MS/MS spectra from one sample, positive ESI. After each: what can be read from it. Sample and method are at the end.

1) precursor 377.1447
strong (>30%): 243.0873 [C12H11N4O2+] 377.1439 [C17H21N4O6+ precursor]
medium (5-30%): 172.0877 [C12H12O+•] 198.0680 [C13H10O2+•] 216.0751 [C11H10N3O2+]
weak (<5%): 86.0964 [C5H12N+] 200.0795 244.0907 359.1350 [C17H19N4O5+] 360.1415
ID: [M+H]+ of C17H20N4O6: Riboflavin, Cc1cc2nc3c(=O)[nH]c(=O)nc-3n(CC(O)C(O)C(O)CO)c2cc1C, or an isomer much like it. Likely class: Pteridines and derivatives. Estimated probability 0.93. Eluted at 118 s.
Chance of each structure for C17H20N4O6 [M+H]+: Riboflavin, Cc1cc2nc3c(=O)[nH]c(=O)nc-3n(CC(O)C(O)C(O)CO)c2cc1C: 0.45 | something else: 0.55

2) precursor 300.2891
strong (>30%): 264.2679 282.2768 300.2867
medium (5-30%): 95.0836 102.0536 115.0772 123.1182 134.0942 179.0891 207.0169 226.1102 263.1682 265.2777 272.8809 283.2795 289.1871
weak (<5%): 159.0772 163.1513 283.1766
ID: Not annotated. Eluted at 167 s.

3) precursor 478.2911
strong (>30%): 337.2730 [C21H37O3+] 478.2930 [C23H45NO7P+ precursor]
medium (5-30%): 95.0872 151.1114 [C10H15O+] 153.9563 167.1443 207.9002 212.9944 [C8H6O5P+] 225.0408 226.8433 263.2377 [C18H31O+] 299.2361 [C21H31O+] 306.2858 306.6812 319.1841 337.2242 337.8471 338.2775 368.9930 377.0424 392.2944 417.2386 [C21H38O6P+] 418.2429 444.4792 460.2847 472.3144 476.2751
weak (<5%): 81.0691 [C6H9+] 107.0823 125.0020 181.8612 270.9066 307.2796 351.1487 382.9048 410.0454
ID: Level 3: LPE 18:2 | C23H44NO7P | [M+H]+. Double-bond position and branching are not determined. Eluted at 242 s.

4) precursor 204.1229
strong (>30%): 204.1226 [C9H18NO4+ precursor]
medium (5-30%): 85.0281 [C4H5O2+] 145.0493 [C6H9O4+]
weak (<5%): 102.0362 102.0543 [C4H8NO2+] 113.0199 144.1029
ID: The ion is C9H18NO4+. Estimated probability 1.00. Eluted at 22 s.
Chance of each structure for C9H18NO4 [M+H]+: Acetylcarnitine, CC(=O)OC(CC(=O)O)C[N+](C)(C)C: 0.30 | something else: 0.70

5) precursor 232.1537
strong (>30%): 232.1534 [C11H22NO4+ precursor]
medium (5-30%): 85.0279 [C4H5O2+] 173.0803 [C8H13O4+]
weak (<5%): 144.1039 174.0863
ID: The ion is C11H22NO4+. Estimated probability 1.00. Eluted at 97 s.

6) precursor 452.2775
strong (>30%): 311.2570 [C19H35O3+] 434.2693 452.2770 [C21H43NO7P+ precursor]
medium (5-30%): 155.0109 [C3H8O5P+] 280.2647 312.2589 391.2299 435.2630
weak (<5%): 135.1193 149.1324 [C11H17+] 235.1458 [C11H24O3P+] 278.0660 341.0042 392.2312 445.8963
ID: LPE 16:1, C21H42NO7P, [M+H]+; lysophosphatidylethanolamine by its class-specific fragments. Eluted at 225 s.

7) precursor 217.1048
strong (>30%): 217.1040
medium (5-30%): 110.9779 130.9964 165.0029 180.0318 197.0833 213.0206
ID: Unassigned. Eluted at 250 s.

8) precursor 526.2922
strong (>30%): 385.2726 [C25H37O3+]
medium (5-30%): 107.0839 386.2785 524.2617 526.2923 [C27H45NO7P+ precursor]
ID: Level 3: LPE 22:6 | C27H44NO7P | [M+H]+. Eluted at 238 s.

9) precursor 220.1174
strong (>30%): 220.1176 [C9H18NO5+ precursor]
medium (5-30%): 90.0546 [C3H8NO2+] 184.0960 [C9H14NO3+] 202.1061 [C9H16NO4+]
weak (<5%): 85.0657 87.0811 [C5H11O+] 98.0236 [C4H4NO2+] 103.0752 [C5H11O2+] 113.0587 [C6H9O2+] 116.0337 [C4H6NO3+] 124.0746 [C7H10NO+] 142.0871 174.1113 [C8H16NO3+] 175.0838 180.8121 195.0189 202.0518 203.1090 209.1350
ID: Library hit: pantothenic acid; C9H17NO5; [M+H]+; CC(C)(CO)C(O)C(=O)NCCC(=O)O. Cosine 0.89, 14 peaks. Eluted at 97 s.

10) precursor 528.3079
strong (>30%): 387.2905 [C25H39O3+] 528.3074 [C27H47NO7P+ precursor]
medium (5-30%): 84.0759 91.0525 109.0992 111.1167 [C8H15+] 115.0712 120.9393 136.0592 [C4H10NO4+] 145.0976 159.0751 162.1192 162.1356 213.9614 226.8761 233.1533 [C15H21O2+] 234.2805 256.8204 259.1646 261.1854 [C17H25O2+] 325.9982 329.1658 333.9525 348.9221 356.2920 357.3074 385.2663 388.3174 395.0187 403.0085 453.3209 502.0046 510.3004 511.3019 [C27H46NO6P+•] 512.2652 526.2964
ID: Lipid: LPE 22:5 (C27H46NO7P, [M+H]+). Eluted at 256 s.

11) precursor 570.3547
strong (>30%): 184.0728 [C5H15NO4P+] 570.3595 [C30H53NO7P+ precursor]
medium (5-30%): 88.0384 [C3H6NO2+] 104.1062 [C5H14NO+] 106.0510 185.0767 343.1891 [C14H32O7P+] 387.2901 [C25H39O3+] 400.2843 [C25H38NO3+] 554.2905
weak (<5%): 95.0877 98.9818 105.1079 124.9976 133.1118 135.1236 136.1227 154.0863 [C8H12NO2+] 173.0206 [C3H10O6P+] 181.0967 201.1258 210.9663 217.1882 229.1970 238.8922 271.2395 294.2480 313.2487 377.1766 385.2341 [C17H38O7P+] 403.9461 479.2009 479.3021 485.2586 528.4888 550.7471
ID: [M+H]+ of LPC 22:5, C30H52NO7P (rule-based lipid annotation). Eluted at 272 s.

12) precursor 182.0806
strong (>30%): 136.0748 [C8H10NO+] 165.0540 [C9H9O3+] 182.0804 [C9H12NO3+ precursor]
medium (5-30%): 119.0486 [C8H7O+] 123.0432 [C7H7O2+] 137.0793 147.0434 [C9H7O2+] 166.0567
ID: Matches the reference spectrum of Tyrosine. Formula C9H11NO3, ion [M+H]+, structure NC(Cc1ccc(O)cc1)C(=O)O. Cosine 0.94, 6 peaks. Eluted at 20 s.

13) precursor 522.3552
strong (>30%): 184.0729 [C5H15NO4P+] 522.3548 [C26H53NO7P+ precursor]
medium (5-30%): 185.0759
weak (<5%): 124.9991 [C2H6O4P+]
ID: The ion is C26H53NO7P+. Likely class: Glycerophospholipids. Estimated probability 1.00. Eluted at 266 s.

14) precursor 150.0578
strong (>30%): 104.0523 [C4H10NS+] 133.0310 [C5H9O2S+] 150.0578 [C5H12NO2S+ precursor]
medium (5-30%): 102.0542 [C4H8NO2+]
ID: C5H11NO2S, seen as [M+H]+; assigned to Methionine, CSCCC(N)C(=O)O. Likely class: Carboxylic acids and derivatives. Estimated probability 0.91. Eluted at 21 s.
Chance of each structure for C5H11NO2S [M+H]+: Methionine, CSCCC(N)C(=O)O: 0.91 | something else: 0.09

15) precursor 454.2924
strong (>30%): 313.2733 [C19H37O3+] 436.2820 [C21H43NO6P+] 454.2921 [C21H45NO7P+ precursor]
medium (5-30%): 282.2786 [C18H36NO+] 314.2763 437.2845
weak (<5%): 216.0637 [C5H15NO6P+] 393.2355
ID: lysophosphatidylethanolamine; LPE 16:0; C21H44NO7P; [M+H]+. Eluted at 259 s.

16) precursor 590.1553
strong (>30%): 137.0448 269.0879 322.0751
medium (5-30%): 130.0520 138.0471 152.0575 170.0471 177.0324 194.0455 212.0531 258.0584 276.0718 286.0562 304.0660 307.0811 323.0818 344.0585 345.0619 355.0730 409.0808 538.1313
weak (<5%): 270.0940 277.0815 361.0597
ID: No confident match or formula. Eluted at 39 s.

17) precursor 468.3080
strong (>30%): 184.0717 [C9H12O4+•] 468.3083 [C22H47NO7P+ precursor]
medium (5-30%): 104.1069 [C5H14NO+] 124.9996 [C2H6O4P+] 450.2969 [C22H45NO6P+]
weak (<5%): 166.0622 [C5H13NO3P+] 185.0739 285.2485
ID: [M+H]+ of LPC 14:0, C22H46NO7P (rule-based lipid annotation). Eluted at 219 s.

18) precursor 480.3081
strong (>30%): 339.2898 [C21H39O3+] 480.3066 [C23H47NO7P+ precursor]
medium (5-30%): 340.2916 462.2991 [C23H45NO6P+]
weak (<5%): 216.0621 [C5H15NO6P+] 308.2975 419.2556 [C21H40O6P+]
ID: LPE 18:1, C23H46NO7P, [M+H]+; lysophosphatidylethanolamine by its class-specific fragments. Eluted at 272 s.

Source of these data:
Species: Mus musculus
Mass spectrometer: Bruker impact HD (Q-TOF)
Preparation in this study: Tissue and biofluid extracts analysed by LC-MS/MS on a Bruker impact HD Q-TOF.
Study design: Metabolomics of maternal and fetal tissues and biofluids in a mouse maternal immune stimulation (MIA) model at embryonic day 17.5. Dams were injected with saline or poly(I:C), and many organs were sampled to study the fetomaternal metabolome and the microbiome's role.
Sample metadata: time: embryonic day 17.5
Dataset: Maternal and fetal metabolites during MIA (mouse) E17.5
